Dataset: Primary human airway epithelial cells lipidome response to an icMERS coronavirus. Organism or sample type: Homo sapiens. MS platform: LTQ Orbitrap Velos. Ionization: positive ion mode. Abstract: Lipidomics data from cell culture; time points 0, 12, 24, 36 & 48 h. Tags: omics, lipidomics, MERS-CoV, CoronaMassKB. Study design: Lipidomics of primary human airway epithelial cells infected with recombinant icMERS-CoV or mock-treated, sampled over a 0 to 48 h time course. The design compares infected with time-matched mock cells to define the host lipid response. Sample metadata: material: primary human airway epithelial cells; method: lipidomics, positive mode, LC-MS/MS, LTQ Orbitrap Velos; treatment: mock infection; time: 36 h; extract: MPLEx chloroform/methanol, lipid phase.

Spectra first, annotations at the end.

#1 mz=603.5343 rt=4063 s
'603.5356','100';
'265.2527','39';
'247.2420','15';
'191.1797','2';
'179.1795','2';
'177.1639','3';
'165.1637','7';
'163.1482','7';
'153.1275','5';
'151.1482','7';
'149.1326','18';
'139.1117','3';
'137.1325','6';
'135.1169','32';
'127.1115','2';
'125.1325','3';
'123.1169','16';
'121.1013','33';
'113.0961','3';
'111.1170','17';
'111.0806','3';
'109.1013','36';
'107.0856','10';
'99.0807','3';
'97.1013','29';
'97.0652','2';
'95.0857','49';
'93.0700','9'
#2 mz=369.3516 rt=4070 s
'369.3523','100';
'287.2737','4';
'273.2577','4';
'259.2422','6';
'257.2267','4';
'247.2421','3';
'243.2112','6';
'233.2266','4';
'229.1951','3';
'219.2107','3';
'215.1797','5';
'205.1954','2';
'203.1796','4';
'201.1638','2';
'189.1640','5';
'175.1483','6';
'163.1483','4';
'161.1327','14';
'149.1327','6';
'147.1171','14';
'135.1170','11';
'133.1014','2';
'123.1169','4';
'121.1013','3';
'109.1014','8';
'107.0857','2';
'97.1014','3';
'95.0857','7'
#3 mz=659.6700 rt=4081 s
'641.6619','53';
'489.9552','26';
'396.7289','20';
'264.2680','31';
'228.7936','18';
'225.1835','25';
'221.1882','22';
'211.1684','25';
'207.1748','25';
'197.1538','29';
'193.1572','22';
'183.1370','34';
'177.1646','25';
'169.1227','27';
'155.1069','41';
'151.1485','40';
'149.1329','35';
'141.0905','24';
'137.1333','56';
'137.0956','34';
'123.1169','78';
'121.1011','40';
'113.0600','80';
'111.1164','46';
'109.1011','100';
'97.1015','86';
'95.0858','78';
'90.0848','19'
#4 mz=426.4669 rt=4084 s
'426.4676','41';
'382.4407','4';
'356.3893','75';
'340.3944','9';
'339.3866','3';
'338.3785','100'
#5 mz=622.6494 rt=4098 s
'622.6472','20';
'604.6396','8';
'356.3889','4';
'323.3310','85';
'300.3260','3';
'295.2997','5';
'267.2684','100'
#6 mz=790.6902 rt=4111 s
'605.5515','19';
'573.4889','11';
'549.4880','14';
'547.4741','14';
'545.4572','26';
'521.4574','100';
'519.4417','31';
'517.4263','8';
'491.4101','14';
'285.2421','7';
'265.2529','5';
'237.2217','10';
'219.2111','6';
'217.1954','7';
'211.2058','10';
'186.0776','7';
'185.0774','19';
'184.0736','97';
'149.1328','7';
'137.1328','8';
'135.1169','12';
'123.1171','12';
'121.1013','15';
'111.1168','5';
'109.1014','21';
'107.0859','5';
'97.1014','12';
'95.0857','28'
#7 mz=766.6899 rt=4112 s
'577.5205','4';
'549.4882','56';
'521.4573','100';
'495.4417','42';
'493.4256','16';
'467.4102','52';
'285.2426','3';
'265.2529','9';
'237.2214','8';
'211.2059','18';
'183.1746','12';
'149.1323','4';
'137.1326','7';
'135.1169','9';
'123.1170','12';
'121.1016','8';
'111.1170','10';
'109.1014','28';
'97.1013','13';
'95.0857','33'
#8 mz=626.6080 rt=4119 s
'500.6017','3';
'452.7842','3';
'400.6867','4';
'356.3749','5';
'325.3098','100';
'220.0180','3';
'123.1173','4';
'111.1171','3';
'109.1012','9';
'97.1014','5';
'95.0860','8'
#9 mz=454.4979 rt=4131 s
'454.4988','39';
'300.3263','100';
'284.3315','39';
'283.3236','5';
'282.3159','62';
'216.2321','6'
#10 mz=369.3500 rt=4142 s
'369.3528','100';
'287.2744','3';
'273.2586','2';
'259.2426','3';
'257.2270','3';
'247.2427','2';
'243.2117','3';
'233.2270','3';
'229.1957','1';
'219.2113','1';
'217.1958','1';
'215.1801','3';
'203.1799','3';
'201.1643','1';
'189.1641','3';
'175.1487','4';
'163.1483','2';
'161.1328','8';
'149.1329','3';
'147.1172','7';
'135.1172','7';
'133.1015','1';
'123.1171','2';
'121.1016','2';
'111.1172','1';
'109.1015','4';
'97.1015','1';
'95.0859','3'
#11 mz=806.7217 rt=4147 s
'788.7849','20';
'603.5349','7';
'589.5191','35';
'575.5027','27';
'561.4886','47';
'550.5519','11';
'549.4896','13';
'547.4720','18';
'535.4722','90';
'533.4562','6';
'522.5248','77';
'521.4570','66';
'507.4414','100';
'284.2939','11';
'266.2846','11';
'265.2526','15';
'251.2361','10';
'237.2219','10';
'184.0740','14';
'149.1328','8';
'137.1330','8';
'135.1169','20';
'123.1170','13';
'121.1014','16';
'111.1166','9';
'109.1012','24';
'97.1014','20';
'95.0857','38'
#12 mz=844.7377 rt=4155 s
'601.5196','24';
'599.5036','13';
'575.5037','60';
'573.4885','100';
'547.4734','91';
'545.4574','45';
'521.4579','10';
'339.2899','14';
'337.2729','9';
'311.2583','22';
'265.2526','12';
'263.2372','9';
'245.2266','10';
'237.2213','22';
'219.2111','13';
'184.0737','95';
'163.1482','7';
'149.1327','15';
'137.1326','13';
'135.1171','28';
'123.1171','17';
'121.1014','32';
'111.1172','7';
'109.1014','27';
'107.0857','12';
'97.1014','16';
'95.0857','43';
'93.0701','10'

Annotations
1 (603.5343): Composition C39H71O4+; not identified further. Class: Glycerolipids. Estimated probability 1.00.
Fragment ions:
- m/z 93.0700 C7H9+
- m/z 95.0857 C7H11+
- m/z 97.1013 C7H13+
- m/z 99.0807 C6H11O+
- m/z 107.0856 C8H11+
- m/z 109.1013 C8H13+
- m/z 111.0806 C7H11O+
- m/z 111.1170 C8H15+
- m/z 113.0961 C7H13O+
- m/z 121.1013 C9H13+
- m/z 123.1169 C9H15+
- m/z 125.1325 C9H17+
- m/z 127.1115 C8H15O+
- m/z 135.1169 C10H15+
- m/z 137.1325 C10H17+
- m/z 139.1117 C9H15O+
- m/z 149.1326 C11H17+
- m/z 151.1482 C11H19+
- m/z 153.1275 C10H17O+
- m/z 163.1482 C12H19+
- m/z 165.1637 C12H21+
- m/z 177.1639 C13H21+
- m/z 191.1797 C14H23+
- m/z 247.2420 C18H31+
- m/z 265.2527 C18H33O+
- m/z 603.5356 precursor
2 (369.3516): Composition C27H45+; not identified further. Class: Steroids and steroid derivatives.
Fragment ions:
- m/z 95.0857 C7H11+
- m/z 97.1014 C7H13+
- m/z 107.0857 C8H11+
- m/z 109.1014 C8H13+
- m/z 121.1013 C9H13+
- m/z 123.1169 C9H15+
- m/z 133.1014 C10H13+
- m/z 135.1170 C10H15+
- m/z 147.1171 C11H15+
- m/z 149.1327 C11H17+
- m/z 161.1327 C12H17+
- m/z 163.1483 C12H19+
- m/z 175.1483 C13H19+ (loss of C14H26)
- m/z 189.1640 C14H21+ (loss of C13H24)
- m/z 201.1638 C15H21+ (loss of C12H24)
- m/z 203.1796 C15H23+ (loss of C12H22)
- m/z 205.1954 C15H25+ (loss of C12H20)
- m/z 215.1797 C16H23+ (loss of C11H22)
- m/z 219.2107 C16H27+ (loss of C11H18)
- m/z 229.1951 C17H25+ (loss of C10H20)
- m/z 233.2266 C17H29+ (loss of C10H16)
- m/z 243.2112 C18H27+ (loss of C9H18)
- m/z 247.2421 C18H31+ (loss of C9H14)
- m/z 257.2267 C19H29+ (loss of C8H16)
- m/z 259.2422 C19H31+ (loss of C8H14)
- m/z 273.2577 C20H33+ (loss of C7H12)
- m/z 287.2737 C21H35+ (loss of C6H10)
- m/z 369.3523 precursor
3 (659.6700): Formula only (level 4): ion C45H87O2+; adduct uncertain.
Fragment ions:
- m/z 95.0858 C7H11+
- m/z 97.1015 C7H13+
- m/z 109.1011 C8H13+
- m/z 111.1164 C8H15+
- m/z 113.0600 C6H9O2+
- m/z 121.1011 C9H13+
- m/z 123.1169 C9H15+
- m/z 137.0956 C9H13O+
- m/z 137.1333 C10H17+
- m/z 141.0905 C8H13O2+
- m/z 149.1329 C11H17+
- m/z 151.1485 C11H19+
- m/z 155.1069 C9H15O2+
- m/z 169.1227 C10H17O2+
- m/z 177.1646 C13H21+
- m/z 197.1538 C12H21O2+
- m/z 207.1748 C14H23O+
- m/z 641.6619 C45H85O+ (loss of H2O)
4 (426.4669): Composition C28H60NO+; not identified further. Class: Organonitrogen compounds. Estimated probability 0.98.
Fragment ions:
- m/z 338.3785 C23H48N+ (loss of C5H12O)
- m/z 340.3944 C23H50N+ (loss of C5H10O)
- m/z 356.3893 C23H50NO+ (loss of C5H10)
- m/z 382.4407 C26H56N+ (loss of C2H4O)
- m/z 426.4676 precursor
5 (622.6494): Ion formula probably C41H84NO2+.
Fragment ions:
- m/z 267.2684 C18H35O+
- m/z 295.2997 C20H39O+
- m/z 323.3310 C22H43O+
- m/z 604.6396 C41H82NO+ (loss of H2O)
- m/z 622.6472 precursor
6 (790.6902): Lipid: TG 46:3 (C49H88O6, [M+NH4]+). Only the total of carbons and double bonds is known.
Fragment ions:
- m/z 95.0857 C7H11+
- m/z 97.1014 C7H13+
- m/z 107.0859 C8H11+
- m/z 109.1014 C8H13+
- m/z 111.1168 C8H15+
- m/z 121.1013 C9H13+
- m/z 123.1171 C9H15+
- m/z 135.1169 C10H15+
- m/z 137.1328 C10H17+
- m/z 149.1328 C11H17+
- m/z 211.2058 C14H27O+
- m/z 217.1954 C16H25+
- m/z 219.2111 C16H27+
- m/z 237.2217 C16H29O+
- m/z 265.2529 C18H33O+
- m/z 285.2421 C17H33O3+
- m/z 491.4101 C31H55O4+
- m/z 517.4263 C33H57O4+
- m/z 519.4417 C33H59O4+
- m/z 521.4574 C33H61O4+
- m/z 545.4572 C35H61O4+
- m/z 547.4741 C35H63O4+
- m/z 549.4880 C35H65O4+
- m/z 573.4889 C37H65O4+
- m/z 605.5515 C39H73O4+ (loss of C10H19NO2)
7 (766.6899): triacylglycerol; TG 44:1; C47H88O6; [M+NH4]+.
Fragment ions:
- m/z 95.0857 C7H11+
- m/z 97.1013 C7H13+
- m/z 109.1014 C8H13+
- m/z 111.1170 C8H15+
- m/z 121.1016 C9H13+
- m/z 123.1170 C9H15+
- m/z 135.1169 C10H15+
- m/z 137.1326 C10H17+
- m/z 183.1746 C12H23O+
- m/z 211.2059 C14H27O+
- m/z 237.2214 C16H29O+
- m/z 265.2529 C18H33O+
- m/z 467.4102 C29H55O4+
- m/z 493.4256 C31H57O4+
- m/z 495.4417 C31H59O4+
- m/z 521.4573 C33H61O4+
- m/z 549.4882 C35H65O4+
- m/z 577.5205 C37H69O4+ (loss of C10H23NO2)
8 (626.6080): Composition C39H80NO4+; not identified further. Class: Fatty Acyls. Estimated probability 0.99.
Possible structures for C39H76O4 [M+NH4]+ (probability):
- 2-octadecanoyloxypropyl octadecanoate, CCCCCCCCCCCCCCCCCC(=O)OCC(C)OC(=O)CCCCCCCCCCCCCCCCC 0.22
- 3-octadecanoyloxypropyl octadecanoate, CCCCCCCCCCCCCCCCCC(=O)OCCCOC(=O)CCCCCCCCCCCCCCCCC 0.07
- 2-(16-methylheptadecanoyloxy)propyl 16-methylheptadecanoate, CC(C)CCCCCCCCCCCCCCC(=O)OCC(C)OC(=O)CCCCCCCCCCCCCCC(C)C 0.06
- not listed 0.65
Fragment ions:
- m/z 95.0860 C7H11+
- m/z 97.1014 C7H13+
- m/z 109.1012 C8H13+
- m/z 123.1173 C9H15+
- m/z 325.3098 C21H41O2+
9 (454.4979): Ion C30H64NO+, likely [M]+ of C30H64NO; structure open.
Fragment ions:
- m/z 216.2321 C13H30NO+
- m/z 282.3159 C19H40N+ (loss of C11H24O)
- m/z 284.3315 C19H42N+ (loss of C11H22O)
- m/z 300.3263 C19H42NO+ (loss of C11H22)
- m/z 454.4988 precursor
10 (369.3500): Composition C27H45+; not identified further. Class: Steroids and steroid derivatives.
Fragment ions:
- m/z 95.0859 C7H11+
- m/z 97.1015 C7H13+
- m/z 109.1015 C8H13+
- m/z 111.1172 C8H15+
- m/z 121.1016 C9H13+
- m/z 123.1171 C9H15+
- m/z 133.1015 C10H13+
- m/z 135.1172 C10H15+
- m/z 147.1172 C11H15+
- m/z 149.1329 C11H17+
- m/z 161.1328 C12H17+
- m/z 163.1483 C12H19+
- m/z 175.1487 C13H19+ (loss of C14H26)
- m/z 189.1641 C14H21+ (loss of C13H24)
- m/z 201.1643 C15H21+ (loss of C12H24)
- m/z 203.1799 C15H23+ (loss of C12H22)
- m/z 215.1801 C16H23+ (loss of C11H22)
- m/z 217.1958 C16H25+ (loss of C11H20)
- m/z 219.2113 C16H27+ (loss of C11H18)
- m/z 229.1957 C17H25+ (loss of C10H20)
- m/z 233.2270 C17H29+ (loss of C10H16)
- m/z 243.2117 C18H27+ (loss of C9H18)
- m/z 247.2427 C18H31+ (loss of C9H14)
- m/z 257.2270 C19H29+ (loss of C8H16)
- m/z 259.2426 C19H31+ (loss of C8H14)
- m/z 273.2586 C20H33+ (loss of C7H12)
- m/z 287.2744 C21H35+ (loss of C6H10)
- m/z 369.3528 precursor
11 (806.7217): Composition C50H96NO6+; not identified further. Class: Glycerolipids. Estimated probability 1.00.
Fragment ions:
- m/z 95.0857 C7H11+
- m/z 97.1014 C7H13+
- m/z 109.1012 C8H13+
- m/z 111.1166 C8H15+
- m/z 121.1014 C9H13+
- m/z 123.1170 C9H15+
- m/z 135.1169 C10H15+
- m/z 137.1330 C10H17+
- m/z 149.1328 C11H17+
- m/z 184.0740 C9H12O4+•
- m/z 237.2219 C16H29O+
- m/z 251.2361 C17H31O+
- m/z 265.2526 C18H33O+
- m/z 266.2846 C18H36N+
- m/z 284.2939 C18H38NO+
- m/z 507.4414 C32H59O4+
- m/z 521.4570 C33H61O4+
- m/z 522.5248 C34H68NO2+
- m/z 533.4562 C34H61O4+
- m/z 535.4722 C34H63O4+
- m/z 547.4720 C35H63O4+
- m/z 549.4896 C35H65O4+
- m/z 561.4886 C36H65O4+
- m/z 575.5027 C37H67O4+
- m/z 589.5191 C38H69O4+
- m/z 603.5349 C39H71O4+
12 (844.7377): Lipid: TG 50:4 (C53H94O6, [M+NH4]+). Only the total of carbons and double bonds is known.
Fragment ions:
- m/z 93.0701 C7H9+
- m/z 95.0857 C7H11+
- m/z 97.1014 C7H13+
- m/z 107.0857 C8H11+
- m/z 109.1014 C8H13+
- m/z 111.1172 C8H15+
- m/z 121.1014 C9H13+
- m/z 123.1171 C9H15+
- m/z 135.1171 C10H15+
- m/z 137.1326 C10H17+
- m/z 149.1327 C11H17+
- m/z 163.1482 C12H19+
- m/z 219.2111 C16H27+
- m/z 237.2213 C16H29O+
- m/z 245.2266 C18H29+
- m/z 263.2372 C18H31O+
- m/z 265.2526 C18H33O+
- m/z 311.2583 C19H35O3+
- m/z 337.2729 C21H37O3+
- m/z 339.2899 C21H39O3+
- m/z 521.4579 C33H61O4+
- m/z 545.4574 C35H61O4+
- m/z 547.4734 C35H63O4+
- m/z 573.4885 C37H65O4+
- m/z 575.5037 C37H67O4+
- m/z 599.5036 C39H67O4+
- m/z 601.5196 C39H69O4+
